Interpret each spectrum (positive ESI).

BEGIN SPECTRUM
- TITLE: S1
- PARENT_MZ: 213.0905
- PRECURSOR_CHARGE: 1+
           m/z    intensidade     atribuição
      213.0911             95 C14H13O2+ (precursor)
      198.0675              6
      195.1046             22
      195.0836             19
      185.0962             18 C13H13O+ (loss of CO)
      177.0937              5
      167.1089             34
      167.0875             16
      157.1009             11 C12H13+ (loss of C2O2)
      157.0647              7 C11H9O+ (loss of C3H4O)
      149.0961             26
      137.0599             40 C8H9O2+ (loss of C6H4)
      131.0857             25 C10H11+ (loss of C4H2O2)
      123.0806              6
      122.1062              6
      121.1012             63
      120.0540              9
      119.0857              7
      119.0492            100 C8H7O+ (loss of C6H6O)
      115.0391              8
      107.0855             15
      107.0491             19       C7H7O+
      101.0607              4
       95.0865              4
       95.0491             11       C6H7O+
       93.0698             14        C7H9+
       91.0542             29        C7H7+
       88.0765              5
       87.0441             17      C4H7O2+
       85.0284              8      C4H5O2+
       83.0492              9       C5H7O+
       81.0699              7        C6H9+
       79.0544              9        C6H7+
       69.0702              5
       69.0337              6       C4H5O+
       67.0545             13        C5H7+
END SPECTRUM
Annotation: Ion formula C14H13O2+; adduct and structure open. Confidence 1.00. tR 3.1 min.

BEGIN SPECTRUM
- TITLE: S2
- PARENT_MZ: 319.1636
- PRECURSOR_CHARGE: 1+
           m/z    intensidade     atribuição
      319.1615              3
      301.1533             15 C17H21N2O3+ (loss of H2O)
      291.1697              4
      274.1632              5
      273.1590             25 C16H21N2O2+ (loss of CH2O2)
      259.1437              3
      231.1492              4 C14H19N2O+ (loss of C3H4O3)
      195.0848              6
      194.0813             54   C10H12NO3+
      176.0706              4   C10H10NO2+
      167.0896             11
      166.0862            100    C9H12NO2+
      149.0789             10
      148.0757             91     C9H10NO+
      126.0220              5
      124.0757              5     C7H10NO+
END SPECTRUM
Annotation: Ion C17H23N2O4+, likely [M+H]+ of C17H22N2O4; structure open. Confidence 0.96. tR 3.0 min.

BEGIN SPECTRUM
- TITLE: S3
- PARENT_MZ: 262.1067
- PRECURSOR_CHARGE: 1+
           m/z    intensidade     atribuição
      227.1274              7
      217.1052             17
      216.1019            100 C13H14NO2+ (loss of CH2O2)
      198.0916              4
      191.1067              5 C12H15O2+ (loss of C2HNO2)
      174.0912              4 C11H12NO+ (loss of C3H4O3)
      173.0856              3
      156.0807              5     C11H10N+
       91.0542             11        C7H7+
END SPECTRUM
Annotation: Ion C14H16NO4+, likely [M+H]+ of C14H15NO4; structure open. Confidence 0.97. tR 3.0 min.

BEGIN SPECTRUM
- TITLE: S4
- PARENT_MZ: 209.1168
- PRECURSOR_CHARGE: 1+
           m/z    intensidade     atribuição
      209.1164             13 C12H17O3+ (precursor)
      191.1068             23 C12H15O2+ (loss of H2O)
      181.1223             24 C11H17O2+ (loss of CO)
      173.0961              9 C12H13O+ (loss of 2 H2O)
      163.1116             43 C11H15O+ (loss of CH2O2)
      154.1308              6
      153.1274             40 C10H17O+ (loss of C2O2)
      149.0961             11 C10H13O+ (loss of C2H4O2)
      147.1169             18 C11H15+ (loss of CH2O3)
      145.1013             24 C11H13+ (loss of CH2O2 + H2O)
      135.1169             29 C10H15+ (loss of C2H2O3)
      131.0857             12 C10H11+ (loss of C2H6O3)
      125.0598              7 C7H9O2+ (loss of C5H8O)
      121.1012             20 C9H13+ (loss of C3H4O3)
      119.0856             15 C9H11+ (loss of C3H6O3)
      112.0475              8
      111.0805             38 C7H11O+ (loss of C5H6O2)
      111.0441            100 C6H7O2+ (loss of C6H10O)
      109.1012             10       C8H13+
      107.0855             23       C8H11+
      105.0700              8        C8H9+
       99.0804              5      C6H11O+
       99.0441              7      C5H7O2+
       97.0648             17       C6H9O+
       95.0855             11       C7H11+
       95.0491              7       C6H7O+
       93.0699             30        C7H9+
       91.0542             13        C7H7+
       83.0855              7       C6H11+
       83.0492             60       C5H7O+
       81.0699             22        C6H9+
       79.0543             15        C6H7+
       71.0494              6       C4H7O+
       69.0702              7        C5H9+
       67.0545             29        C5H7+
       55.0183             20       C3H3O+
END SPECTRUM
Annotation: Ion formula C12H17O3+; adduct and structure open. Confidence 1.00. tR 3.0 min.

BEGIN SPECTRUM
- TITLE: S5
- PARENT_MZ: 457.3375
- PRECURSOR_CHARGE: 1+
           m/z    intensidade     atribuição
      334.1389              4
      326.2429              4  C17H32N3O3+
      303.1689             19  C12H23N4O5+
      245.1856             16  C12H25N2O3+
      231.1704             10  C11H23N2O3+
      227.1753             15  C12H23N2O2+
      213.1599             19  C11H21N2O2+
      199.1806             17   C11H23N2O+
      187.1483              3
      185.1678             22
      180.1019             46   C10H14NO2+
      157.0632              5
      126.0220              3
      124.0774              6
      120.0824              3
      116.0720              8
       87.1007              5
       86.0965            100      C5H12N+
       72.0810             30      C4H10N+
       70.0654             10       C4H8N+
END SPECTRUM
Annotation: Ion C23H45N4O5+, likely [M+H]+ of C23H44N4O5; structure open. Confidence 0.95. tR 2.9 min.

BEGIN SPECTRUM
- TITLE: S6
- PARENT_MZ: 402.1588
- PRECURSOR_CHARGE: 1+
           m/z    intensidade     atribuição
      385.1518             11
      384.1474             35 C18H26NO6S+ (loss of H2O)
      285.1897             11
      260.1357             17
      259.1325            100    C16H19O3+
      241.1220             15    C16H17O2+
      231.1379             46    C15H19O2+
      217.1223             20    C14H17O2+
      215.1095              9   C11H19O2S+
      213.1274             10     C15H17O+
      203.1068             11    C13H15O2+
      199.1145              8    C11H19OS+
      189.0913             12    C12H13O2+
      179.0726              9    C7H15O3S+
      171.1193              7     C10H19S+
      165.0912             19    C10H13O2+
      151.0773              9
      149.0979              7
      147.1184              9
      145.1011             10      C11H13+
      135.0822              8
      133.1028              9
      126.0220             73    C2H8NO3S+
      121.1010             10       C9H13+
      120.0809             13      C8H10N+
      119.0869              8
      109.1024             11       C8H13+
      107.0856             12       C8H11+
      105.0710              8        C8H9+
       95.0855             12       C7H11+
       93.0697             12        C7H9+
       86.0964             54      C5H12N+
       81.0699             13        C6H9+
       72.0810             21      C4H10N+
       70.0653             23       C4H8N+
       69.0707              8        C5H9+
END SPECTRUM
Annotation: Ion C18H28NO7S+, likely [M+H]+ of C18H27NO7S; structure open. Confidence 0.92. tR 2.9 min.
Candidates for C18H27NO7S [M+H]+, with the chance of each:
CC1=C(C)C(=O)C(CCC(C)(O)CCC(=O)NCCS(=O)(=O)O)=C(C)C1=O (in silico): 0.11
none of these: 0.89

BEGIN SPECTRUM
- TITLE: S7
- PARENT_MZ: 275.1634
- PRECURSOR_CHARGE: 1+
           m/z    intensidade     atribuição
      275.1636            100 C17H23O3+ (precursor)
      259.1365             14
      259.0966              6
      257.1540              5 C17H21O2+ (loss of H2O)
      231.1739             13 C16H23O+ (loss of CO2)
      231.1380             12 C15H19O2+ (loss of C2H4O)
      230.1619              7
      229.1585             33 C16H21O+ (loss of CH2O2)
      213.1638              5 C16H21+ (loss of CH2O3)
      187.1120              5 C13H15O+ (loss of C4H8O2)
      173.1350              4
      173.0960             18     C12H13O+
      171.1191              5
      159.0803             16     C11H11O+
      149.0960              4     C10H13O+
      148.0858              7
      147.1188              5
      147.0805             56     C10H11O+
      145.1013              5      C11H13+
      133.1030              5
      133.0649             19       C9H9O+
      131.0856              5      C10H11+
      126.0220              7
      123.0804              8      C8H11O+
      121.1012             13       C9H13+
      121.0648              9       C8H9O+
      119.0870              5
      109.1012             19       C8H13+
      109.0647              9       C7H9O+
      107.0867              6       C8H11+
      107.0491             28       C7H7O+
      105.0711              7        C8H9+
       97.0648              9       C6H9O+
       95.0855             12       C7H11+
       93.0699              6        C7H9+
       81.0700              9        C6H9+
END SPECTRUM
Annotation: Ion formula C17H23O3+; adduct and structure open. Confidence 1.00. tR 3.0 min.

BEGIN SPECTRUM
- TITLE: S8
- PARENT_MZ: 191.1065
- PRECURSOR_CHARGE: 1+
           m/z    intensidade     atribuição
      191.1067             91 C12H15O2+ (precursor)
      181.1224              7
      175.1145              4
      174.0996              6
      173.0961             41 C12H13O+ (loss of H2O)
      164.1152             15
      163.1116            100 C11H15O+ (loss of CO)
      161.0616              5
      155.0854              8 C12H11+ (loss of 2 H2O)
      149.0961             15 C10H13O+ (loss of C2H2O)
      147.1168             27 C11H15+ (loss of CO2)
      147.0826              5
      146.1055              5
      145.1013             47 C11H13+ (loss of CH2O2)
      145.0650              6 C10H9O+ (loss of C2H6O)
      135.1169             22 C10H15+ (loss of C2O2)
      135.0807              5 C9H11O+ (loss of C3H4O)
      133.1016              7 C10H13+ (loss of C2H2O2)
      133.0651              6 C9H9O+ (loss of C3H6O)
      131.0857             28 C10H11+ (loss of C2H4O2)
      129.0700              7 C10H9+ (loss of C2H6O2)
      121.1012             24 C9H13+ (loss of C3H2O2)
      121.0653              7 C8H9O+ (loss of C4H6O)
      119.0856             17 C9H11+ (loss of C3H4O2)
      117.0700              9 C9H9+ (loss of C3H6O2)
      111.0452              4
      107.0856             22 C8H11+ (loss of C4H4O2)
      107.0503              5 C7H7O+ (loss of C5H8O)
      105.0699             13 C8H9+ (loss of C4H6O2)
       97.0648              7 C6H9O+ (loss of C6H6O)
       93.0699             19 C7H9+ (loss of C5H6O2)
       91.0541             13        C7H7+
       81.0699             12        C6H9+
       79.0544             11        C6H7+
       67.0545              9        C5H7+
       55.0183              5       C3H3O+
END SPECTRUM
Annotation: Ion formula C12H15O2+; adduct and structure open. Confidence 1.00. tR 3.1 min.

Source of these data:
Organism or sample type: Mus musculus
Mass spectrometer: Q-Exactive
Preparation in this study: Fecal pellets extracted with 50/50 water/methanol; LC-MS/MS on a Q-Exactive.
Latitude and longitude as deposited: 32.84 N, 117.26 W
Genotype: LDLR knockout
Cage: 6
Treatment: intermittent hypoxia (IHH)
Time: collection 7
Extract: 50/50 water/methanol
Setting: In chamber
Medium: high-fat diet
Dose: 6 weeks
Material: feces
Data set: Mouse Fecal Metabolites
Keywords: Mouse, Fecal, Feces
MassIVE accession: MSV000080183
